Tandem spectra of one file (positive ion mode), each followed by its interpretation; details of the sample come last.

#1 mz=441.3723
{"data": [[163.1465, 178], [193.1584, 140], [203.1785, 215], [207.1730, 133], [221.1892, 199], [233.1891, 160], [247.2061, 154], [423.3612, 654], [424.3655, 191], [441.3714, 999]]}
The ion is C30H49O2+. Retention 6.5 min.
Fragment ions: m/z 441.3714 precursor | m/z 423.3612 C30H47O+ (H2O lost) | m/z 247.2061 C17H27O+ | m/z 233.1891 C16H25O+ | m/z 221.1892 C15H25O+ | m/z 207.1730 C14H23O+ | m/z 203.1785 C15H23+ | m/z 193.1584 C13H21O+

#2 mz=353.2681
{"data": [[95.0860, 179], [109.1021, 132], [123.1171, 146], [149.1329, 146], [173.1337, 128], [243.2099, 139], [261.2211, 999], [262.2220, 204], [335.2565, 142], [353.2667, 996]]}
C21H37O4+; most likely C21H36O4 as [M+H]+. No structure assigned. Retention 6.4 min.
Fragment ions: m/z 353.2667 precursor | m/z 335.2565 C21H35O3+ (H2O lost) | m/z 261.2211 C18H29O+ (C3H8O3 lost) | m/z 243.2099 C18H27+ | m/z 149.1329 C11H17+ | m/z 123.1171 C9H15+ | m/z 95.0860 C7H11+

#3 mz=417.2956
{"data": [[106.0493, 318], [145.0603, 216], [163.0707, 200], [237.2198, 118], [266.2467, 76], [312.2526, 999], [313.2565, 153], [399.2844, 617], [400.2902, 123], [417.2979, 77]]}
C21H41N2O6+; most likely C21H40N2O6 as [M+H]+. No structure assigned. Retention 5.5 min.
Fragment ions: m/z 417.2979 precursor | m/z 399.2844 C21H39N2O5+ (H2O lost) | m/z 312.2526 C18H34NO3+ | m/z 266.2467 C17H32NO+ | m/z 237.2198 C16H29O+ | m/z 163.0707 C5H11N2O4+ | m/z 145.0603 C5H9N2O3+ | m/z 106.0493 C3H8NO3+
Ranked candidates for C21H40N2O6 [M+H]+: CCCCCCCCCCCCCC(O)CC(=O)NCC(=O)NC(CO)C(=O)O (in silico) 20% | CC(C)CCCCCCCCCCC(O)CC(=O)NCC(=O)NC(CO)C(=O)O (in silico) 4% | none of these 76%

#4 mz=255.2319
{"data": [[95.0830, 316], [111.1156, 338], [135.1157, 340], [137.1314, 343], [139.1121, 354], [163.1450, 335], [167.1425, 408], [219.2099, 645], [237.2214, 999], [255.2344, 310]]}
The ion is C16H31O2+. Retention 7.0 min.
Fragment ions: m/z 237.2214 C16H29O+ (H2O lost) | m/z 219.2099 C16H27+ (2 H2O lost) | m/z 167.1425 C11H19O+ (C5H12O lost) | m/z 139.1121 C9H15O+ | m/z 137.1314 C10H17+ | m/z 135.1157 C10H15+ | m/z 111.1156 C8H15+

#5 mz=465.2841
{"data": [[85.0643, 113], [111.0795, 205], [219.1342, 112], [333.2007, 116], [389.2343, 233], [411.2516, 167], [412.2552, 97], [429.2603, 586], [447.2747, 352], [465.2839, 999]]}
The ion is C26H41O7+. Retention 3.6 min.
Fragment ions: m/z 465.2839 precursor | m/z 447.2747 C26H39O6+ (H2O lost) | m/z 429.2603 C26H37O5+ (2 H2O lost) | m/z 411.2516 C26H35O4+ (3 H2O lost) | m/z 111.0795 C7H11O+ | m/z 85.0643 C5H9O+

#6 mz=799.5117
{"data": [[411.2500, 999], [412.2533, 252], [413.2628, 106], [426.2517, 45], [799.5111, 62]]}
The ion is C48H72NaO8+. Retention 5.0 min.
Fragment ions: m/z 799.5111 precursor | m/z 413.2628 C24H38NaO4+

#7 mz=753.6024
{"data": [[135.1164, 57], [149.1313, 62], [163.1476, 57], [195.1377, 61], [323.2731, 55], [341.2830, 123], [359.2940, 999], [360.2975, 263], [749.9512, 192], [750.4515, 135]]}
The ion is C48H81O6+. Class: Steroids and steroid derivatives. Retention 6.1 min.
Fragment ions: m/z 359.2940 C24H39O2+ | m/z 341.2830 C24H37O+ | m/z 323.2731 C24H35+ | m/z 195.1377 C12H19O2+ | m/z 163.1476 C12H19+ | m/z 149.1313 C11H17+ | m/z 135.1164 C10H15+

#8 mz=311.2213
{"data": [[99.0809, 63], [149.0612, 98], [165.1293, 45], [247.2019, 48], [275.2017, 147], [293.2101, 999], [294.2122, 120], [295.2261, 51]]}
C18H31O4+; most likely C18H30O4 as [M+H]+. No structure assigned. Retention 5.5 min.
Fragment ions: m/z 293.2101 C18H29O3+ (H2O lost) | m/z 99.0809 C6H11O+

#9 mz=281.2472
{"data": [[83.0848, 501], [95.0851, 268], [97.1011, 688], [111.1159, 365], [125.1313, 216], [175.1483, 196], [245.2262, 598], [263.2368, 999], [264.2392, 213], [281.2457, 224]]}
The ion is C18H33O2+. Class: Fatty Acyls. Retention 7.2 min.
Fragment ions: m/z 281.2457 precursor | m/z 263.2368 C18H31O+ (H2O lost) | m/z 245.2262 C18H29+ (2 H2O lost) | m/z 125.1313 C9H17+ | m/z 111.1159 C8H15+ | m/z 97.1011 C7H13+ | m/z 95.0851 C7H11+ | m/z 83.0848 C6H11+

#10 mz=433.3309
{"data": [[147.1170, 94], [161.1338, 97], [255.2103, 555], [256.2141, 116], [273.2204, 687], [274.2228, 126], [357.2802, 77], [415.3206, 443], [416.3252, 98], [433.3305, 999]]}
The ion is C27H45O4+. Retention 6.3 min.
Fragment ions: m/z 433.3305 precursor | m/z 415.3206 C27H43O3+ (H2O lost) | m/z 273.2204 C19H29O+ | m/z 255.2103 C19H27+ | m/z 147.1170 C11H15+

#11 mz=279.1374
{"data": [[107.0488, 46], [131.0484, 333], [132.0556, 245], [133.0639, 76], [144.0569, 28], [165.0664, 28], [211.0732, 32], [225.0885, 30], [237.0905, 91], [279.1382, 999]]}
The ion is C19H19O2+. Retention 4.5 min.
Fragment ions: m/z 279.1382 precursor | m/z 237.0905 C16H13O2+ (C3H6 lost) | m/z 133.0639 C9H9O+ | m/z 132.0556 C9H8O+• | m/z 131.0484 C9H7O+ | m/z 107.0488 C7H7O+
Ranked candidates: Oc1ccc2cc1Oc1ccc(cc1)CCC=CC=CC2 as [M+H]+ 21% | Oc1ccc2cc1Oc1ccc(cc1)CCC=CC(O)CC2 as [M+H-H2O]+ 3% | none of these 76%

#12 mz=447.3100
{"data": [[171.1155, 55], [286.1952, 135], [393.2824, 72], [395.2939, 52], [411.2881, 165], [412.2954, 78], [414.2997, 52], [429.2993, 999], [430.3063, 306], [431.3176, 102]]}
The ion is C27H43O5+. Retention 4.8 min.
Fragment ions: m/z 430.3063 C27H42O4+• | m/z 429.2993 C27H41O4+ (H2O lost) | m/z 411.2881 C27H39O3+ (2 H2O lost) | m/z 171.1155 C13H15+
Ranked candidates for C27H42O5 [M+H]+: CC1CCC2(OC1)OC1CC3C4CCC5CC(O)CCC5(C)C4C(=O)C(O)C3(C)C1C2C 25% | CC(CCC(=O)O)C1CCC2(C)C3C(=O)CC4C(C)(C)C(O)CCC4(C)C3C(=O)CC12C 24% | Leontogenin, CC1CCC2(OC1)OC1CC3C4C(CCC3(C)C1C2C)C1(C)CCC(O)CC1(O)C4C=O 4% | none of these 47%

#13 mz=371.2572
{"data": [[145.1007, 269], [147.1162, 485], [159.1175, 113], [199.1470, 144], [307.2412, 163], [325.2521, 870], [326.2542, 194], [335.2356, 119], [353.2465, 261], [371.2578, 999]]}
The ion is C24H35O3+. Retention 5.0 min.
Fragment ions: m/z 371.2578 precursor | m/z 353.2465 C24H33O2+ (H2O lost) | m/z 335.2356 C24H31O+ (2 H2O lost) | m/z 325.2521 C23H33O+ (CH2O2 lost) | m/z 307.2412 C23H31+ (CH2O2 + H2O lost) | m/z 199.1470 C15H19+ | m/z 147.1162 C11H15+ | m/z 145.1007 C11H13+

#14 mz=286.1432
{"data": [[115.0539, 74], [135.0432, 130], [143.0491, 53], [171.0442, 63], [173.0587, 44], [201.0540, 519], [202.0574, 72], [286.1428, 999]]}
[M+H]+ of Piperine (C17H19NO3); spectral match. O1COc2ccc(C=CC=CC(=O)N3CCCCC3)cc21. Retention 4.8 min.
Fragment ions: m/z 286.1428 precursor | m/z 201.0540 C12H9O3+ (C5H11N lost) | m/z 173.0587 C11H9O2+ | m/z 171.0442 C11H7O2+ | m/z 143.0491 C10H7O+ | m/z 135.0432 C8H7O2+ | m/z 115.0539 C9H7+

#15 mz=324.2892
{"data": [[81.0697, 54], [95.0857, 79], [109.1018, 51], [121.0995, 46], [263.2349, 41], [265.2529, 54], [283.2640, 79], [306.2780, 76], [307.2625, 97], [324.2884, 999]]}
The ion is C20H38NO2+. Retention 6.4 min.
Fragment ions: m/z 324.2884 precursor | m/z 307.2625 C20H35O2+ (NH3 lost) | m/z 306.2780 C20H36NO+ (H2O lost) | m/z 265.2529 C18H33O+ (C2H5NO lost) | m/z 263.2349 C18H31O+ (C2H7NO lost) | m/z 109.1018 C8H13+ | m/z 95.0857 C7H11+ | m/z 81.0697 C6H9+

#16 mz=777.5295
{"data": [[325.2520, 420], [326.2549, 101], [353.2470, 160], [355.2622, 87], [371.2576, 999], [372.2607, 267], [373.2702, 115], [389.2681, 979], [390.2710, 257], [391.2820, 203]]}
The ion is C48H73O8+. Retention 5.0 min.
Fragment ions: m/z 391.2820 C24H39O4+ | m/z 389.2681 C24H37O4+ | m/z 371.2576 C24H35O3+ | m/z 355.2622 C24H35O2+ | m/z 353.2470 C24H33O2+ | m/z 325.2520 C23H33O+

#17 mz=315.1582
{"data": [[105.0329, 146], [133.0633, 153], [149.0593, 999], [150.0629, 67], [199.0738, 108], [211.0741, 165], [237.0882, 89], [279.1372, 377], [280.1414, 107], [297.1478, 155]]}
The ion is C19H23O4+. Retention 3.2 min.
Fragment ions: m/z 297.1478 C19H21O3+ (H2O lost) | m/z 279.1372 C19H19O2+ (2 H2O lost) | m/z 211.0741 C14H11O2+ | m/z 199.0738 C13H11O2+ | m/z 149.0593 C9H9O2+ | m/z 105.0329 C7H5O+

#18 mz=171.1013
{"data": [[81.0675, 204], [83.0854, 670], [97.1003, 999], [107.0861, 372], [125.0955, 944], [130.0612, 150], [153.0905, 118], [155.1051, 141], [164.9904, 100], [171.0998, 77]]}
The ion is C9H15O3+. Retention 3.0 min.
Fragment ions: m/z 171.0998 precursor | m/z 153.0905 C9H13O2+ (H2O lost) | m/z 125.0955 C8H13O+ (CH2O2 lost) | m/z 107.0861 C8H11+ (CH2O2 + H2O lost) | m/z 97.1003 C7H13+ (C2H2O3 lost) | m/z 83.0854 C6H11+ (C3H4O3 lost)
Ranked candidates for C9H14O3 [M+H]+: 3-butyl-3-methyloxolane-2,5-dione, CCCCC1(C)CC(=O)OC1=O 6% | 4-butyloxane-2,6-dione, CCCCC1CC(=O)OC(=O)C1 4% | none of these 90%

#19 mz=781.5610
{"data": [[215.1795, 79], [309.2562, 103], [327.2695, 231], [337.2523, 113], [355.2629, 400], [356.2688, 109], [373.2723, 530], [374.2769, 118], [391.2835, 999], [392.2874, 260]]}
The ion is C48H77O8+. Class: Steroids and steroid derivatives. Retention 4.8 min.
Fragment ions: m/z 391.2835 C24H39O4+ | m/z 373.2723 C24H37O3+ | m/z 355.2629 C24H35O2+ | m/z 337.2523 C24H33O+ | m/z 309.2562 C23H33+ | m/z 215.1795 C16H23+

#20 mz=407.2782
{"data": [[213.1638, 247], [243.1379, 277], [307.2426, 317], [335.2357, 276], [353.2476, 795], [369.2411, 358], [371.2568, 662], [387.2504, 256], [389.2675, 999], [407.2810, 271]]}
The ion is C24H39O5+. Class: Steroids and steroid derivatives. Retention 4.2 min.
Fragment ions: m/z 407.2810 precursor | m/z 389.2675 C24H37O4+ (H2O lost) | m/z 371.2568 C24H35O3+ (2 H2O lost) | m/z 353.2476 C24H33O2+ (3 H2O lost) | m/z 335.2357 C24H31O+ (H8O4 lost) | m/z 307.2426 C23H31+ | m/z 213.1638 C16H21+

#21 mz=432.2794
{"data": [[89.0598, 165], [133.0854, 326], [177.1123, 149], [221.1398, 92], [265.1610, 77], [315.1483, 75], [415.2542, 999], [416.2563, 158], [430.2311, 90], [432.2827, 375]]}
The ion is C18H42NO10+. This ion alone may not settle the call. Retention 2.4 min.
Fragment ions: m/z 432.2827 precursor | m/z 415.2542 C18H39O10+ (NH3 lost) | m/z 177.1123 C8H17O4+ | m/z 133.0854 C6H13O3+ | m/z 89.0598 C4H9O2+

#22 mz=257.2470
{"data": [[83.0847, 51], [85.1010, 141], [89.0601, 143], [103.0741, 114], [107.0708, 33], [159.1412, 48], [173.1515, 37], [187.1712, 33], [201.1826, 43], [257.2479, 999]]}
The ion is C16H33O2+. Retention 7.6 min.
Fragment ions: m/z 257.2479 precursor | m/z 103.0741 C5H11O2+ | m/z 85.1010 C6H13+ | m/z 83.0847 C6H11+
Ranked candidates for C16H32O2 [M+H]+: Methyl pentadecanoate, CCCCCCCCCCCCCCC(=O)OC 10% | Palmitic acid, CCCCCCCCCCCCCCCC(=O)O 4% | Ethyl myristate, CCCCCCCCCCCCCC(=O)OCC 4% | none of these 82%

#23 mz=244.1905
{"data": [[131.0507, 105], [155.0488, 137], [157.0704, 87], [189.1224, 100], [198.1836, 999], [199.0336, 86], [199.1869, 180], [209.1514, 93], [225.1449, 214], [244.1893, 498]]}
The ion is C13H26NO3+. Class: Carboxylic acids and derivatives. Retention 2.9 min.
Fragment ions: m/z 244.1893 precursor | m/z 198.1836 C12H24NO+ (CH2O2 lost)

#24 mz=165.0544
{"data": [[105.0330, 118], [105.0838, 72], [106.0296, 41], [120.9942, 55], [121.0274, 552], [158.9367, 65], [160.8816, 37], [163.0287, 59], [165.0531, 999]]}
The ion is C9H9O3+. Retention 4.5 min.
Fragment ions: m/z 165.0531 precursor | m/z 121.0274 C7H5O2+ (C2H4O lost) | m/z 105.0330 C7H5O+ (C2H4O2 lost)

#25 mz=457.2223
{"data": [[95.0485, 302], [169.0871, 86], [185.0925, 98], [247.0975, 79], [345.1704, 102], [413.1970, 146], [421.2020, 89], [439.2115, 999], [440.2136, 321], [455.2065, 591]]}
C26H33O7+; most likely C26H32O7 as [M+H]+. No structure assigned. Retention 4.1 min.
Fragment ions: m/z 439.2115 C26H31O6+ (H2O lost) | m/z 345.1704 C20H25O5+ | m/z 95.0485 C6H7O+

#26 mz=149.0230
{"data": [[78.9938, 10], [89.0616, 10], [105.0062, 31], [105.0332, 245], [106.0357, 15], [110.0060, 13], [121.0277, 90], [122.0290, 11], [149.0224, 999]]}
The ion is C8H5O3+. Retention 4.5 min.
Fragment ions: m/z 149.0224 precursor | m/z 121.0277 C7H5O2+ (CO lost) | m/z 105.0332 C7H5O+ (CO2 lost)

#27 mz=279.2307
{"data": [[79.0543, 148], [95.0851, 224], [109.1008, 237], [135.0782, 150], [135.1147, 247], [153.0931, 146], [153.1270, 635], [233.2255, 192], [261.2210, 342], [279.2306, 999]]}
The ion is C18H31O2+. Retention 6.3 min.
Fragment ions: m/z 279.2306 precursor | m/z 261.2210 C18H29O+ (H2O lost) | m/z 233.2255 C17H29+ (CH2O2 lost) | m/z 153.1270 C10H17O+ | m/z 109.1008 C8H13+ | m/z 95.0851 C7H11+ | m/z 79.0543 C6H7+

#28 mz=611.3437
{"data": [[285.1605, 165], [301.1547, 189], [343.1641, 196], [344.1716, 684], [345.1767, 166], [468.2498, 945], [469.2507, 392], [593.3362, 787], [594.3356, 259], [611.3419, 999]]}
C33H47N4O7+; most likely C33H46N4O7 as [M+H]+. No structure assigned. Class: Tetrapyrroles and derivatives. Retention 3.3 min.
Fragment ions: m/z 611.3419 precursor | m/z 344.1716 C19H24N2O4+• | m/z 343.1641 C19H23N2O4+ | m/z 301.1547 C17H21N2O3+
Ranked candidates for C33H46N4O7 [M+H]+: CCC1C(C=C2NC(Cc3[nH]c(CC4NC(=O)C(C(C)O)=C4C)c(C)c3CCC(=O)O)=C(CCC(=O)O)C2C)NC(=O)C1C 6% | CC=C1C(O)NC(Cc2[nH]c(C=c3[nH]c(=C(O)C4NC(=O)C(C)C4CC)c(C)c3CCC(=O)O)c(CCC(=O)O)c2C)C1C 6% | none of these 88%

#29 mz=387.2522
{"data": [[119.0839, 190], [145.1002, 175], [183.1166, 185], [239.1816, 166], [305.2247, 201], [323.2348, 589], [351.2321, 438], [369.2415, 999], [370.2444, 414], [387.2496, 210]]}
The ion is C24H35O4+. Retention 4.9 min.
Fragment ions: m/z 387.2496 precursor | m/z 369.2415 C24H33O3+ (H2O lost) | m/z 351.2321 C24H31O2+ (2 H2O lost) | m/z 323.2348 C23H31O+ (CH2O2 + H2O lost) | m/z 305.2247 C23H29+ (CH6O4 lost) | m/z 183.1166 C14H15+ | m/z 145.1002 C11H13+
Ranked candidates for C24H34O4 [M+H]+: 3alpha-Hydroxy-12-oxo-5beta-chola-7,9(11)-dien-24-oic Acid, CC(CCC(=O)O)C1CCC2C3=CCC4CC(O)CCC4(C)C3=CC(=O)C21C 7% | 3,12-Dioxo-5beta-chol-14-en-24-oic Acid, CC(CCC(=O)O)C1CC=C2C3CCC4CC(=O)CCC4(C)C3CC(=O)C21C 4% | none of these 89%

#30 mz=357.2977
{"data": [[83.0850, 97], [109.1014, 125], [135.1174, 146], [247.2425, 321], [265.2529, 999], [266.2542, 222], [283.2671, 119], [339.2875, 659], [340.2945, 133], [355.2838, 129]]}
Level 3: C21H40O4 | [M+H]+ | MG 18:1 or isomer. Retention 7.3 min.
Fragment ions: m/z 339.2875 C21H39O3+ (H2O lost) | m/z 265.2529 C18H33O+ (C3H8O3 lost) | m/z 247.2425 C18H31+ | m/z 109.1014 C8H13+ | m/z 83.0850 C6H11+

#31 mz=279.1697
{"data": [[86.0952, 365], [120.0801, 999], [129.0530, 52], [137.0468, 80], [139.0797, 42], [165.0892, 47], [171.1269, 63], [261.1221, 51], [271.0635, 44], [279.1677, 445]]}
C15H23N2O3+; most likely C15H22N2O3 as [M+H]+. No structure assigned. Retention 2.5 min.
Fragment ions: m/z 279.1677 precursor | m/z 120.0801 C8H10N+ | m/z 86.0952 C5H12N+

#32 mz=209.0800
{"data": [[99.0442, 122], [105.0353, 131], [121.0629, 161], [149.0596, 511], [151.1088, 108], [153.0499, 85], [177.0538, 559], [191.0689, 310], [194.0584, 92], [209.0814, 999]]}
The ion is C11H13O4+. Retention 2.9 min.
Fragment ions: m/z 209.0814 precursor | m/z 191.0689 C11H11O3+ (H2O lost) | m/z 177.0538 C10H9O3+ (CH4O lost) | m/z 149.0596 C9H9O2+ (C2H4O2 lost) | m/z 99.0442 C5H7O2+
Ranked candidates for C11H12O4 [M+H]+: COC(=O)C1=COC2OCC3=CCC1C32 5% | COC(=O)C1=CC2OC1(C)C1(CC1)C2=O 4% | Sinapaldehyde, COc1cc(C=CC=O)cc(OC)c1O 4% | none of these 87%

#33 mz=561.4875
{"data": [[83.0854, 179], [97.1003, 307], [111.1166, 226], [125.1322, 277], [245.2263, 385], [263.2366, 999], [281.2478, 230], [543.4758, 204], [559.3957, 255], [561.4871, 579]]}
The ion is C36H65O4+. Retention 7.2 min.
Fragment ions: m/z 561.4871 precursor | m/z 543.4758 C36H63O3+ (H2O lost) | m/z 281.2478 C18H33O2+ | m/z 263.2366 C18H31O+ | m/z 245.2263 C18H29+ | m/z 125.1322 C9H17+ | m/z 111.1166 C8H15+ | m/z 97.1003 C7H13+ | m/z 83.0854 C6H11+

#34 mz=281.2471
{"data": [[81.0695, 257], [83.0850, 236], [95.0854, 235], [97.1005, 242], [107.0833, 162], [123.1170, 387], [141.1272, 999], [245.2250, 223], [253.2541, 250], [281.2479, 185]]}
The ion is C18H33O2+. Retention 6.6 min.
Fragment ions: m/z 281.2479 precursor | m/z 245.2250 C18H29+ (2 H2O lost) | m/z 141.1272 C9H17O+ | m/z 123.1170 C9H15+ | m/z 97.1005 C7H13+ | m/z 95.0854 C7H11+ | m/z 83.0850 C6H11+ | m/z 81.0695 C6H9+

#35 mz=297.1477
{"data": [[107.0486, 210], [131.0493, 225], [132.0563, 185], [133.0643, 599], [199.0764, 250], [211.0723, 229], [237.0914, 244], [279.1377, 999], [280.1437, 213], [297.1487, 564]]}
The ion is C19H21O3+. Retention 3.2 min.
Fragment ions: m/z 297.1487 precursor | m/z 279.1377 C19H19O2+ (H2O lost) | m/z 237.0914 C16H13O2+ (C3H8O lost) | m/z 133.0643 C9H9O+ | m/z 132.0563 C9H8O+• | m/z 131.0493 C9H7O+ | m/z 107.0486 C7H7O+

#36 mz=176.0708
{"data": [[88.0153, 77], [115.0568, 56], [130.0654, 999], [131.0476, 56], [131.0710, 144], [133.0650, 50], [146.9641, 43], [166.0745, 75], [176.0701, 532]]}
C10H10NO2+; most likely C10H9NO2 as [M+H]+. No structure assigned. Retention 2.9 min.
Fragment ions: m/z 176.0701 precursor | m/z 133.0650 C9H9O+ (HNCO lost) | m/z 130.0654 C9H8N+ (CH2O2 lost)
Ranked candidates for C10H9NO2 [M+H]+: Indole-3-acetic acid, O=C(O)Cc1c[nH]c2ccccc12 33% | none of these 67%

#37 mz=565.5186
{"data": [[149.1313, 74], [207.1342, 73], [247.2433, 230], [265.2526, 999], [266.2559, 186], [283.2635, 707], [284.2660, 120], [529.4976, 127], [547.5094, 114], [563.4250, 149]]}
The ion is C36H69O4+. Class: Fatty Acyls. Retention 7.7 min.
Fragment ions: m/z 547.5094 C36H67O3+ (H2O lost) | m/z 529.4976 C36H65O2+ (2 H2O lost) | m/z 283.2635 C18H35O2+ | m/z 265.2526 C18H33O+ | m/z 149.1313 C11H17+

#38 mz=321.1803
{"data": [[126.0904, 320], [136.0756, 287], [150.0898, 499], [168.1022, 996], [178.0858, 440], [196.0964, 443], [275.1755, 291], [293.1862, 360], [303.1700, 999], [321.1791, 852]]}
C17H25N2O4+; most likely C17H24N2O4 as [M+H]+. No structure assigned. Retention 3.3 min.
Fragment ions: m/z 321.1791 precursor | m/z 303.1700 C17H23N2O3+ (H2O lost) | m/z 293.1862 C16H25N2O3+ (CO lost) | m/z 275.1755 C16H23N2O2+ (CH2O2 lost) | m/z 196.0964 C10H14NO3+ | m/z 178.0858 C10H12NO2+ | m/z 168.1022 C9H14NO2+ | m/z 136.0756 C8H10NO+ | m/z 126.0904 C7H12NO+

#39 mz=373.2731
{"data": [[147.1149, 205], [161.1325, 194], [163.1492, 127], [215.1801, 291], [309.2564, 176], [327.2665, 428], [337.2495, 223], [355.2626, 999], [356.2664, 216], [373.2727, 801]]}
The ion is C24H37O3+. Class: Steroids and steroid derivatives. Retention 4.7 min.
Fragment ions: m/z 355.2626 C24H35O2+ (H2O lost) | m/z 327.2665 C23H35O+ (CH2O2 lost) | m/z 309.2564 C23H33+ (CH2O2 + H2O lost) | m/z 161.1325 C12H17+

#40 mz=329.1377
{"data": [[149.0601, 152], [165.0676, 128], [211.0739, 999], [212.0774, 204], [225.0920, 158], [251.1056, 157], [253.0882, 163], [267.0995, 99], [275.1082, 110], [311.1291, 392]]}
The ion is C19H21O5+. This ion alone may not settle the call. Retention 3.1 min.
Fragment ions: m/z 267.0995 C17H15O3+ (C2H6O2 lost) | m/z 251.1056 C17H15O2+ (C2H6O3 lost) | m/z 211.0739 C14H11O2+ | m/z 149.0601 C9H9O2+

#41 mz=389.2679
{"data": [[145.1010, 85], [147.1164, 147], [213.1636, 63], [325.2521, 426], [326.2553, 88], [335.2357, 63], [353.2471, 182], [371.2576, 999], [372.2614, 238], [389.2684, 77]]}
The ion is C24H37O4+. Class: Steroids and steroid derivatives. Retention 5.0 min.
Fragment ions: m/z 389.2684 precursor | m/z 371.2576 C24H35O3+ (H2O lost) | m/z 353.2471 C24H33O2+ (2 H2O lost) | m/z 335.2357 C24H31O+ (3 H2O lost) | m/z 325.2521 C23H33O+ (CH2O2 + H2O lost) | m/z 213.1636 C16H21+ | m/z 147.1164 C11H15+ | m/z 145.1010 C11H13+

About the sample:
Species: Homo sapiens
Acquired on: maXis
Preparation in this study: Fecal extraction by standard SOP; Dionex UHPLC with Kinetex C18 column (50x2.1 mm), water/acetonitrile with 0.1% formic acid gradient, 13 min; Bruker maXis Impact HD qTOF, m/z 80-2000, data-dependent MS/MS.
Material: feces
Title: Danone fermentation study
Accession: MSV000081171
